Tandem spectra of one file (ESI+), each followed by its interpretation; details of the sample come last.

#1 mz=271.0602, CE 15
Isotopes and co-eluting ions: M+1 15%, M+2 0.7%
271.061:100[C15H11O5+ (precursor)] 153.020:23[C7H5O4+] 215.071:22[C13H11O3+ (C2O2 lost)] 197.061:10[C13H9O2+ (C2H2O3 lost)] 169.067:9[C12H9O+] 253.051:9[C15H9O4+ (H2O lost)] 147.047:8 227.067:7 243.061:6 91.055:6[C7H7+] 243.066:6[C14H11O4+ (CO lost)] 255.064:5 216.073:5 115.054:5[C9H7+] 170.064:5 149.023:5[C8H5O3+] 226.057:4 154.024:4 187.037:4 225.055:4[C14H9O3+ (CH2O2 lost)] 182.065:4 116.059:4 154.125:4 255.055:4 201.058:4 187.074:3 145.030:3[C9H5O2+] 168.059:3
ID: The ion is C15H11O5+. Confidence 0.99. Observed at 4.9 min.

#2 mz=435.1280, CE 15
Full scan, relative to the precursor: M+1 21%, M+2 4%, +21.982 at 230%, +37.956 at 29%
149.060:100[C9H9O2+] 121.065:96[C8H9O+] 259.097:34[C15H15O4+] 137.061:25[C8H9O2+] 165.055:24[C9H9O3+] 213.091:13[C14H13O2+] 150.064:10 122.068:10 241.086:8[C15H13O3+] 119.050:8[C8H7O+] 91.055:8[C7H7+] 93.070:8[C7H9+] 103.055:7[C8H7+] 260.099:5 77.039:4 166.059:3 138.064:2 214.095:2 137.024:2 147.044:2 242.089:1 226.064:1 109.064:1 92.059:1 195.082:1
ID: Likely formula C21H22O10 ([M+H]+, ion C21H23O10+). Confidence 0.94. Observed at 5.5 min.
Structure candidates for C21H22O10 [M+H]+, most likely first: CC(C(=O)c1ccc(OC2OC(C(=O)O)C(O)C(O)C2O)cc1O)c1ccc(O)cc1, p=23%; other, p=77%

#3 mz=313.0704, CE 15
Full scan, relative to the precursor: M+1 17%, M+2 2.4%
180.006:100 313.071:64[C17H13O6+ (precursor)] 181.008:20 280.036:14 298.046:14 124.015:5 224.013:5 295.060:5[C17H11O5+ (H2O lost)] 94.006:4 222.032:4 195.029:4 281.048:3 152.011:3 281.039:3 194.037:3 299.170:2 212.067:2 161.128:2 269.047:2 122.000:2 138.028:2 282.043:2 66.010:2 95.013:2 288.161:2 182.013:2 297.036:2 119.019:2
ID: Likely formula C17H12O6 ([M+H]+, ion C17H13O6+). Confidence 0.97. Observed at 5.7 min.
Structure candidates for C17H12O6 [M+H]+, most likely first: Betavulgarin, COc1c2c(cc3occ(-c4ccccc4O)c(=O)c13)OCO2, p=19%; Irisone A, COc1ccccc1-c1coc2cc3c(c(O)c2c1=O)OCO3, p=5%; COc1c2c(cc3oc(-c4ccccc4O)cc(=O)c13)OCO2 (in silico), p=4%; other, p=72%

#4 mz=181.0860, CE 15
135.081:100[C9H11O+ (CH2O2 lost)] 136.084:12 79.054:8[C6H7+] 91.054:8[C7H7+ (C3H6O3 lost)] 128.062:5 105.071:4[C8H9+ (C2H4O3 lost)] 115.056:4[C9H7+ (CH6O3 lost)] 91.056:4 107.087:4 122.071:3 175.062:3 67.057:3 181.086:3[C10H13O3+ (precursor)] 142.078:3 121.092:2 153.070:2 92.061:2 123.009:2 139.076:2 166.064:2 82.043:2 79.057:1 77.040:1 141.067:1 152.064:1 161.131:1 124.050:1 154.079:1
ID: Likely formula C10H12O3 ([M+H]+, ion C10H13O3+). Confidence 0.96. Observed at 6.5 min.

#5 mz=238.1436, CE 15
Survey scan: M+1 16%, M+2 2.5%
121.102:100[C9H13+] 105.071:90[C8H9+] 107.086:58[C8H11+] 135.116:27[C10H15+] 106.074:24 91.055:24[C7H7+] 77.040:20[C6H5+] 163.114:20[C11H15O+ (C2H5NO2 lost)] 120.091:17 115.055:16[C9H7+] 119.085:15[C9H11+] 128.061:15 93.071:15[C7H9+] 165.073:14 79.055:14[C6H7+] 141.023:13 181.068:12 189.070:11 122.106:10 194.146:10 133.101:9[C10H13+] 135.079:9 118.066:9[C8H8N+] 212.082:9 224.105:9 207.103:8[C12H15O3+ (CH5N lost)] 179.086:8 128.068:8
ID: Ion formula probably C13H20NO3+. Confidence 0.66. Observed at 6.8 min.

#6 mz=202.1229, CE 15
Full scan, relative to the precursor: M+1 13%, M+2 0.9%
174.092:100[C11H12NO+ (C2H4 lost)] 175.095:19 145.088:17 202.122:15[C13H16NO+ (precursor)] 159.069:13 131.074:12 130.066:10[C9H8N+ (C4H8O lost)] 144.081:7[C10H10N+ (C3H6O lost)] 105.071:5[C8H9+ (C5H7NO lost)] 146.098:5[C10H12N+ (C3H4O lost)] 160.077:5[C10H10NO+ (C3H6 lost)] 146.093:4 173.084:4 173.091:3 160.067:3 141.057:3 157.087:3 132.056:2 131.050:2 129.066:2 132.076:2 156.081:2 136.084:2 145.068:2 121.067:2 77.040:2 134.062:2 143.073:1
ID: Likely formula C13H15NO ([M+H]+, ion C13H16NO+). Confidence 0.88. Observed at 7.0 min.
Structure candidates for C13H15NO [M+H]+, most likely first: 6-ethoxy-2,4-dimethylquinoline, CCOc1ccc2nc(C)cc(C)c2c1, p=51%; other, p=49%

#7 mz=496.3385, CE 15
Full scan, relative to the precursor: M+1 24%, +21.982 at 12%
184.073:100[C5H15NO4P+] 104.107:23[C5H14NO+] 496.339:20[C24H51NO7P+ (precursor)] 125.001:17[C2H6O4P+] 86.097:16[C5H12N+] 478.328:13[C24H49NO6P+ (H2O lost)] 185.078:6 313.272:5[C19H37O3+] 166.063:3 98.984:3 237.117:2 479.329:2 326.271:2 258.107:2 313.282:2 301.165:1 207.061:1 420.265:1 199.110:1 239.237:1 348.140:1 450.243:1 201.191:1 361.935:1 185.068:1 81.069:1
ID: lysophosphatidylcholine; LPC 16:0; C24H50NO7P; [M+H]+. The spectrum gives chain length, not branching or attachment site. Observed at 7.9 min.

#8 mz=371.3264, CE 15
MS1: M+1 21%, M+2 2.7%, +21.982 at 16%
268.264:100[C17H34NO+] 269.266:20 324.361:8 282.278:6[C18H36NO+ (C3H7NO2 lost)] 325.367:6 179.143:3 133.069:2 240.268:2 180.145:2 275.888:2 165.072:1 135.114:1 288.996:1 83.088:1 129.071:1 185.208:1 184.208:1 338.326:1 163.112:1 173.132:1 97.102:1 329.216:1 81.072:1 256.169:1
ID: The ion is C21H43N2O3+. Likely class: Carboxylic acids and derivatives. Confidence 0.99. Observed at 8.0 min.

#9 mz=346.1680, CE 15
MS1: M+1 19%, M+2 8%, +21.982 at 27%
179.143:100[C12H19O+] 123.081:14[C8H11O+] 180.147:13 109.065:5[C7H9O+] 193.159:1 119.087:1 126.023:1 122.074:1
ID: The ion is C16H28NO5S+. Confidence 0.92. Observed at 8.0 min.

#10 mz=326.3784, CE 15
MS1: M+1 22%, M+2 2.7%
326.379:100[C22H48N+ (precursor)] 186.222:14[C12H28N+] 187.226:2 184.207:1[C12H26N+]
ID: Didecyl-dimethylammonium, CCCCCCCCCC[N+](C)(C)CCCCCCCCCC or a close isomer (C22H48N, [M]+). Likely class: Organonitrogen compounds. Confidence 0.96. Observed at 8.3 min.
Structure candidates for C22H48N [M]+, most likely first: Didecyl-dimethylammonium, CCCCCCCCCC[N+](C)(C)CCCCCCCCCC, p=96%; other, p=4%

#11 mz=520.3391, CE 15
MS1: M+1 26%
184.074:100[C5H15NO4P+] 520.339:41[C26H51NO7P+ (precursor)] 104.108:19[C5H14NO+] 125.001:16[C2H6O4P+] 86.098:12[C5H12N+] 502.327:10 185.077:6 503.333:3 105.111:3 166.064:3 98.985:2 269.208:2 60.081:1 87.099:1 255.246:1 109.103:1 71.072:1
ID: Fragments are those of a lysophosphatidylcholine. Mass fits LPC 18:2, C26H50NO7P, as [M+H]+. Observed at 8.5 min.

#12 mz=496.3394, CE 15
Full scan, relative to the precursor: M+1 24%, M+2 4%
184.074:100[C5H15NO4P+] 496.340:28[C24H51NO7P+ (precursor)] 104.108:19[C5H14NO+] 86.097:14[C5H12N+] 125.001:12[C2H6O4P+] 478.329:11[C24H49NO6P+ (H2O lost)] 185.077:6 313.274:4[C19H37O3+] 479.333:4 166.063:3 98.985:2 258.109:2 314.280:1 60.082:1 186.079:1
ID: [M+H]+ of LPC 16:0, C24H50NO7P (rule-based lipid annotation). Observed at 8.7 min.

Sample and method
MS platform: Waters SYNAPT G2-S
